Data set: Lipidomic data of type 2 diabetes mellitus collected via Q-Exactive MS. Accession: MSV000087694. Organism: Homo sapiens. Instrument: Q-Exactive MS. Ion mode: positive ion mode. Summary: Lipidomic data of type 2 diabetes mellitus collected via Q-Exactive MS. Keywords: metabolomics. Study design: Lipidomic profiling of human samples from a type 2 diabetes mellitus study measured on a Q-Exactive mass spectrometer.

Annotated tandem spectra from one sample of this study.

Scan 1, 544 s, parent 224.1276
strong (>30%): 224.128 [C12H18NO3+ precursor] 93.070 [C7H9+] 165.054 [C9H9O3+ (C3H9N lost)]
medium (5-30%): 121.065 [C8H9O+] 79.055 [C6H7+] 58.066 [C3H8N+] 98.984 91.054 [C7H7+] 92.022
weak (<5%): 60.081 [C3H10N+] 163.146 95.086 [C7H11+] 93.873 221.154 107.086 56.953
Annotation: Ion formula C12H18NO3+; adduct and structure open.
Ranked candidates for C12H18NO3 [M]+: tyrosine betaine, C[N+](C)(C)C(Cc1ccc(O)cc1)C(=O)O 0.10; C[N+](C)(C)CC(OC(=O)O)c1ccccc1 (in silico) 0.05; other 0.85

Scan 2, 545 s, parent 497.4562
strong (>30%): 71.086 [C5H11+] 57.071 [C4H9+] 85.102 [C6H13+] 129.054 [C6H9O3+] 111.044 [C6H7O2+] 101.060 [C5H9O2+]
medium (5-30%): 260.175 184.073 297.243 [C18H33O3+] 147.065 [C6H11O4+] 455.309 92.021 311.258 [C19H35O3+] 456.316 104.108 100.112 478.533 83.086 [C6H11+] 89.060 99.117 [C7H15+] 69.070 [C5H9+] 73.029 [C3H5O2+]
Annotation: Ion formula C31H61O4+; adduct and structure open. Class: Fatty Acyls.

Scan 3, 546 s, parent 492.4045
strong (>30%): 85.102 [C6H13+] 71.086 [C5H11+] 205.158 [C14H21O+] 149.023 [C8H5O3+] 237.185 [C15H25O2+] 163.148 [C12H19+] 57.071 [C4H9+] 475.377 93.070 [C7H9+] 141.164 [C10H21+]
medium (5-30%): 107.086 [C8H11+] 149.096 [C10H13O+] 81.071 [C6H9+] 187.148 [C14H19+] 121.101 [C9H13+] 447.347 [C28H47O4+ (C2H7N lost)] 135.080 [C9H11O+] 95.086 [C7H11+] 100.113 79.055 [C6H7+] 99.117 [C7H15+] 69.071 [C5H9+]
Annotation: Ion formula C30H54NO4+; adduct and structure open.

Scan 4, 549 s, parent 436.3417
strong (>30%): 149.023 [C8H5O3+]
medium (5-30%): 167.034 [C8H7O4+] 71.086 [C5H11+] 57.071 [C4H9+] 394.348
weak (<5%): 284.333 150.027 69.071 [C5H9+] 184.206 [C12H26N+] 279.159 417.374 391.285 95.086 113.133 89.060 73.029 391.344 81.070 83.086 55.055 138.091 376.258
Annotation: Ion C26H46NO4+, likely [M+NH4]+ of C26H42O4; structure open. Class: Benzene and substituted derivatives.
Ranked candidates for C26H42O4 [M+NH4]+: Dinonyl phthalate, CCCCCCCCCOC(=O)c1ccccc1C(=O)OCCCCCCCCC 0.11; Octyl decyl phthalate, CCCCCCCCCCOC(=O)c1ccccc1C(=O)OCCCCCCCC 0.05; 1-O-heptyl 2-O-undecyl benzene-1,2-dicarboxylate, CCCCCCCCCCCOC(=O)c1ccccc1C(=O)OCCCCCCC 0.04; bis(2-ethylheptyl) benzene-1,2-dicarboxylate, CCCCCC(CC)COC(=O)c1ccccc1C(=O)OCC(CC)CCCCC 0.03; other 0.77

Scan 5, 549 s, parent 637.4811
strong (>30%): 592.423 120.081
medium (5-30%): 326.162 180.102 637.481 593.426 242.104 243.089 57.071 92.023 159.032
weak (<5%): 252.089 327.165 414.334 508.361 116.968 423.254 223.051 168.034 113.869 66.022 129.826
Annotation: Unknown.

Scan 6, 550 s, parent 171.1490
strong (>30%): 171.149 [C9H19N2O+ precursor] 89.071 [C3H9N2O+ (C6H10 lost)] 72.045 [C3H6NO+ (C6H13N lost)]
medium (5-30%): 83.086 [C6H11+ (C3H8N2O lost)] 111.092 [C6H11N2+ (C3H8O lost)]
weak (<5%): 55.055 [C4H7+] 148.977 70.066 [C4H8N+] 68.050 112.095 109.101 112.112 110.097 59.061
Annotation: Ion C9H19N2O+, likely [M+H]+ of C9H18N2O; structure open.
Ranked candidates for C9H18N2O [M+H]+: 3-Cyclohexyl-1,1-dimethylurea, CN(C)C(=O)NC1CCCCC1 0.28; other 0.72

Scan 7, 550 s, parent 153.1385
strong (>30%): 153.138 [C9H17N2+ precursor]
medium (5-30%): 111.092 [C6H11N2+ (C3H6 lost)] 116.968
weak (<5%): 92.932 68.050 [C4H6N+ (C5H11N lost)] 98.097 [C6H12N+ (C3H5N lost)] 124.099 70.066 [C4H8N+ (C5H9N lost)] 92.020 112.095 88.937 138.115 81.070 [C6H9+ (C3H8N2 lost)] 107.086 [C8H11+ (CH6N2 lost)] 83.049
Annotation: Ion formula C9H17N2+; adduct and structure open.

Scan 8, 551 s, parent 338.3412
strong (>30%): 296.331 [C20H42N+ (C2H2O lost)] 338.341 [C22H44NO+ precursor]
medium (5-30%): 83.086 [C6H11+] 69.071 [C5H9+] 97.101 [C7H13+] 57.071 [C4H9+] 71.086 [C5H11+]
weak (<5%): 55.055 [C4H7+] 72.081 85.101 81.070 111.117 321.315 95.086 92.022
Annotation: Ion C22H44NO+, likely [M+H]+ of C22H43NO; structure open.

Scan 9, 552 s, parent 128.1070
strong (>30%): 70.066 [C4H8N+ (C3H6O lost)] 128.107 [C7H14NO+ precursor]
medium (5-30%): 83.086 [C6H11+ (CH3NO lost)] 88.076 [C4H10NO+ (C3H4 lost)] 86.060 [C4H8NO+ (C3H6 lost)] 69.034 [C4H5O+ (C3H9N lost)] 111.092 84.081 [C5H10N+ (C2H4O lost)]
weak (<5%): 110.096 [C7H12N+ (H2O lost)] 69.070 82.065 93.886 83.061 74.930
Annotation: Ion formula C7H14NO+; adduct and structure open.

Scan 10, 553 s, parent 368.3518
strong (>30%): 368.351 [C23H46NO2+ precursor]
medium (5-30%): 60.045 [C2H6NO+] 58.066 [C3H8N+] 71.050 [C4H7O+] 57.071 [C4H9+] 298.310 [C19H40NO+ (C4H6O lost)] 71.086 [C5H11+] 282.314 85.101 [C6H13+]
weak (<5%): 92.023 280.299 338.339 100.076 [C5H10NO+] 116.071 [C5H10NO2+] 308.333 [C21H42N+ (C2H4O2 lost)] 69.070 [C5H9+] 70.066 [C4H8N+] 326.339 116.968 177.879 193.022 92.018
Annotation: Ion formula C23H46NO2+; adduct and structure open.

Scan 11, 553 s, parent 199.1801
strong (>30%): 74.097 [C4H12N+] 199.180 [C11H23N2O+ precursor] 100.076 [C5H10NO+ (C6H13N lost)]
medium (5-30%): 98.976 116.986 72.045 [C3H6NO+] 98.097 [C6H12N+] 83.086 [C6H11+]
weak (<5%): 92.021 134.997 62.982 112.076 67.001 56.059
Annotation: Ion C11H23N2O+, likely [M+H]+ of C11H22N2O; structure open.
Ranked candidates for C11H22N2O [M+H]+: 3-cyclohexyl-1,1-diethylurea, CCN(CC)C(=O)NC1CCCCC1 0.14; other 0.86

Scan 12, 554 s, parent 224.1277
strong (>30%): 224.128 [C12H18NO3+ precursor] 93.070 [C7H9+] 165.054 [C9H9O3+ (C3H9N lost)]
medium (5-30%): 79.055 [C6H7+] 121.065 [C8H9O+] 58.066 [C3H8N+] 91.054 [C7H7+] 92.022
weak (<5%): 60.081 [C3H10N+] 98.984 149.024 105.045 165.138
Annotation: Ion formula C12H18NO3+; adduct and structure open.
Ranked candidates for C12H18NO3 [M]+: tyrosine betaine, C[N+](C)(C)C(Cc1ccc(O)cc1)C(=O)O 0.10; C[N+](C)(C)CC(OC(=O)O)c1ccccc1 (in silico) 0.05; other 0.85

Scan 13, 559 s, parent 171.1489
strong (>30%): 171.149 [C9H19N2O+ precursor] 89.071 [C3H9N2O+ (C6H10 lost)] 72.045 [C3H6NO+ (C6H13N lost)]
medium (5-30%): 83.086 [C6H11+ (C3H8N2O lost)] 111.092 [C6H11N2+ (C3H8O lost)]
weak (<5%): 70.066 [C4H8N+] 55.055 148.977 92.022 112.095 68.050 109.101 90.075 110.096 58.066
Annotation: Ion C9H19N2O+, likely [M+H]+ of C9H18N2O; structure open.
Ranked candidates for C9H18N2O [M+H]+: 3-Cyclohexyl-1,1-dimethylurea, CN(C)C(=O)NC1CCCCC1 0.28; other 0.72

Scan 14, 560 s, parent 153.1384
strong (>30%): 153.138 [C9H17N2+ precursor]
medium (5-30%): 111.092 [C6H11N2+ (C3H6 lost)] 116.968
weak (<5%): 92.932 124.099 68.050 [C4H6N+ (C5H11N lost)] 112.095 70.066 [C4H8N+ (C5H9N lost)] 98.097 [C6H12N+ (C3H5N lost)] 93.070 [C7H9+ (C2H8N2 lost)] 88.937 126.102 138.114
Annotation: Ion formula C9H17N2+; adduct and structure open.

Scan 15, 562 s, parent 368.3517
strong (>30%): 368.352 [C23H46NO2+ precursor]
medium (5-30%): 58.066 [C3H8N+] 71.050 [C4H7O+] 60.045 [C2H6NO+] 298.310 [C19H40NO+ (C4H6O lost)] 282.315 [C19H40N+ (C4H6O2 lost)] 280.299 71.086 [C5H11+] 57.071 [C4H9+]
weak (<5%): 116.071 [C5H10NO2+] 338.341 [C22H44NO+ (CH2O lost)] 308.331 [C21H42N+ (C2H4O2 lost)] 70.066 [C4H8N+] 85.102 [C6H13+] 326.342 [C21H44NO+ (C2H2O lost)] 296.331 [C20H42N+ (C3H4O2 lost)] 74.061 [C3H8NO+] 144.102 [C7H14NO2+] 327.344 86.060 [C4H8NO+] 92.022 112.076 [C6H10NO+]
Annotation: Ion formula C23H46NO2+; adduct and structure open.

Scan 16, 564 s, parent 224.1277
strong (>30%): 224.128 [C12H18NO3+ precursor] 165.054 [C9H9O3+ (C3H9N lost)] 93.070 [C7H9+]
medium (5-30%): 121.065 [C8H9O+] 58.066 [C3H8N+] 79.055 [C6H7+] 98.984
weak (<5%): 92.022 91.055 [C7H7+] 60.081 [C3H10N+] 149.023 119.049 95.050 94.073 81.070
Annotation: Ion formula C12H18NO3+; adduct and structure open.
Ranked candidates for C12H18NO3 [M]+: tyrosine betaine, C[N+](C)(C)C(Cc1ccc(O)cc1)C(=O)O 0.10; C[N+](C)(C)CC(OC(=O)O)c1ccccc1 (in silico) 0.05; other 0.85

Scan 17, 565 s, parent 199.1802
strong (>30%): 74.097 [C4H12N+] 199.180 [C11H23N2O+ precursor] 100.076 [C5H10NO+ (C6H13N lost)] 98.976
medium (5-30%): 116.986 98.097 [C6H12N+] 83.086 [C6H11+] 182.063 72.045 [C3H6NO+]
weak (<5%): 134.997 100.112 62.982 129.013 110.075
Annotation: Ion C11H23N2O+, likely [M+H]+ of C11H22N2O; structure open.
Ranked candidates for C11H22N2O [M+H]+: 3-cyclohexyl-1,1-diethylurea, CCN(CC)C(=O)NC1CCCCC1 0.14; other 0.86

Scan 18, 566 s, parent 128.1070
strong (>30%): 70.066 [C4H8N+ (C3H6O lost)] 128.107 [C7H14NO+ precursor]
medium (5-30%): 83.086 [C6H11+ (CH3NO lost)] 92.022 88.076 [C4H10NO+ (C3H4 lost)] 111.092 110.096 [C7H12N+ (H2O lost)] 86.060 [C4H8NO+ (C3H6 lost)]
weak (<5%): 82.066 [C5H8N+ (C2H6O lost)] 69.070 [C5H9+ (C2H5NO lost)] 69.034 [C4H5O+ (C3H9N lost)] 55.055 84.081 59.061
Annotation: Ion formula C7H14NO+; adduct and structure open.

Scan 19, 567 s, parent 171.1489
strong (>30%): 171.149 [C9H19N2O+ precursor] 89.071 [C3H9N2O+ (C6H10 lost)] 72.045 [C3H6NO+ (C6H13N lost)]
medium (5-30%): 83.086 [C6H11+ (C3H8N2O lost)] 111.092 [C6H11N2+ (C3H8O lost)]
weak (<5%): 55.055 [C4H7+] 70.066 [C4H8N+] 84.082 148.976 68.050 112.112 112.095 92.024 109.101 147.160
Annotation: Ion C9H19N2O+, likely [M+H]+ of C9H18N2O; structure open.
Ranked candidates for C9H18N2O [M+H]+: 3-Cyclohexyl-1,1-dimethylurea, CN(C)C(=O)NC1CCCCC1 0.28; other 0.72

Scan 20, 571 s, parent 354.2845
strong (>30%): 103.076 [C5H11O2+]
medium (5-30%): 59.050 [C3H7O+] 87.044 [C4H7O2+] 284.294 268.299 57.071 [C4H9+] 175.132 [C9H19O3+] 71.086 [C5H11+]
weak (<5%): 310.346 312.325 119.070 163.132 83.086 89.060 101.096 85.065 354.284 [C17H40NO6+ precursor] 270.280 325.154 104.079 85.102 60.045
Annotation: Ion C17H40NO6+, likely [M+NH4]+ of C17H36O6; structure open. Class: Organooxygen compounds.
Ranked candidates for C17H36O6 [M+NH4]+: CCCCOCCOCCOCOCCOCCOCCCC 0.41; other 0.59

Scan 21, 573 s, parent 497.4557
strong (>30%): 71.086 [C5H11+] 57.071 [C4H9+] 85.102 [C6H13+] 101.060 [C5H9O2+] 129.055 [C6H9O3+] 111.044 [C6H7O2+]
medium (5-30%): 297.242 147.065 [C6H11O4+] 184.073 456.316 92.023 311.258 [C19H35O3+] 455.312 87.044 [C4H7O2+] 73.029 [C3H5O2+] 59.061 104.107 89.060 99.117 [C7H15+] 83.050 [C5H7O+] 315.252 [C18H35O4+]
weak (<5%): 100.112
Annotation: Ion formula C31H61O4+; adduct and structure open. Class: Fatty Acyls.

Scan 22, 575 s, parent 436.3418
strong (>30%): 149.023 [C8H5O3+]
medium (5-30%): 71.086 [C5H11+] 167.034 [C8H7O4+] 57.071 [C4H9+] 92.021
weak (<5%): 69.070 [C5H9+] 279.160 [C16H23O4+] 150.027 376.259 113.133 284.331 83.086 184.206 95.086 417.372 89.060 98.985 391.285 55.055 343.666 161.117 67.055
Annotation: Ion C26H46NO4+, likely [M+NH4]+ of C26H42O4; structure open. Class: Benzene and substituted derivatives.
Ranked candidates for C26H42O4 [M+NH4]+: Dinonyl phthalate, CCCCCCCCCOC(=O)c1ccccc1C(=O)OCCCCCCCCC 0.11; Octyl decyl phthalate, CCCCCCCCCCOC(=O)c1ccccc1C(=O)OCCCCCCCC 0.05; 1-O-heptyl 2-O-undecyl benzene-1,2-dicarboxylate, CCCCCCCCCCCOC(=O)c1ccccc1C(=O)OCCCCCCC 0.04; bis(2-ethylheptyl) benzene-1,2-dicarboxylate, CCCCCC(CC)COC(=O)c1ccccc1C(=O)OCC(CC)CCCCC 0.03; other 0.77

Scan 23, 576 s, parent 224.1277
strong (>30%): 224.127 [C12H18NO3+ precursor] 93.070 [C7H9+] 165.054 [C9H9O3+ (C3H9N lost)]
medium (5-30%): 121.065 [C8H9O+] 79.055 [C6H7+] 58.066 [C3H8N+] 60.081 [C3H10N+]
weak (<5%): 91.055 [C7H7+] 98.985 163.147 107.086 [C8H11+] 119.049 [C8H7O+] 125.083 180.049 57.956
Annotation: Ion formula C12H18NO3+; adduct and structure open.
Ranked candidates for C12H18NO3 [M]+: tyrosine betaine, C[N+](C)(C)C(Cc1ccc(O)cc1)C(=O)O 0.10; C[N+](C)(C)CC(OC(=O)O)c1ccccc1 (in silico) 0.05; other 0.85

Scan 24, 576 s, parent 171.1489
strong (>30%): 171.149 [C9H19N2O+ precursor] 89.071 [C3H9N2O+ (C6H10 lost)] 72.045 [C3H6NO+ (C6H13N lost)]
medium (5-30%): 83.086 [C6H11+ (C3H8N2O lost)] 111.092 [C6H11N2+ (C3H8O lost)]
weak (<5%): 70.066 [C4H8N+] 148.977 55.055 112.095 109.102 112.075 59.061 88.040 112.112 67.055 154.124
Annotation: Ion C9H19N2O+, likely [M+H]+ of C9H18N2O; structure open.
Ranked candidates for C9H18N2O [M+H]+: 3-Cyclohexyl-1,1-dimethylurea, CN(C)C(=O)NC1CCCCC1 0.28; other 0.72

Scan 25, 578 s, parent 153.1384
strong (>30%): 153.138 [C9H17N2+ precursor]
medium (5-30%): 111.092 [C6H11N2+ (C3H6 lost)] 116.968
weak (<5%): 92.932 98.097 [C6H12N+ (C3H5N lost)] 124.099 68.050 [C4H6N+ (C5H11N lost)] 112.095 92.023 138.115 81.071 [C6H9+ (C3H8N2 lost)] 96.081 [C6H10N+ (C3H7N lost)]
Annotation: Ion formula C9H17N2+; adduct and structure open.
